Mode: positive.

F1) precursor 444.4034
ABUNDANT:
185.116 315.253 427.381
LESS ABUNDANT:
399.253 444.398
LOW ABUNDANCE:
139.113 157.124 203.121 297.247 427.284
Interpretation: Ion C26H54NO4+, likely [M+NH4]+ of C26H50O4; structure open. Likely class: Fatty Acyls. (p = 0.98). It comes off at 5.4 min.
Chance of each structure for C26H50O4 [M+NH4]+: Dioctyl sebacate, CCCCCCCCOC(=O)CCCCCCCCC(=O)OCCCCCCCC, p=30% | bis (2ethylhexyl) sebacate, CCCCC(CC)COC(=O)CCCCCCCCC(=O)OCC(CC)CCCC, p=9% | bis(6-methylheptyl) decanedioate, CC(C)CCCCCOC(=O)CCCCCCCCC(=O)OCCCCCC(C)C, p=7% | not listed, p=54%
Annotated peaks: 427.381: C26H51O4+ | 315.253: C18H35O4+ | 185.116: C10H17O3+

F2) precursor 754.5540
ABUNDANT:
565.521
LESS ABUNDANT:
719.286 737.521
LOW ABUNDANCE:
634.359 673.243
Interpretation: PG 33:0, C39H77O10P, [M+NH4]+; phosphatidylglycerol (or its isomer BMP) by its class-specific fragments. It comes off at 6.2 min.
Annotated peaks: 565.521: C36H69O4+

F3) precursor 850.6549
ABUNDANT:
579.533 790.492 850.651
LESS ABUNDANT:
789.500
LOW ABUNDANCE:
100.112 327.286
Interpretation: No confident match or formula. It comes off at 6.5 min.

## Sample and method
Run type: standard
Material: lipid standards
Method: positive ion mode
Title: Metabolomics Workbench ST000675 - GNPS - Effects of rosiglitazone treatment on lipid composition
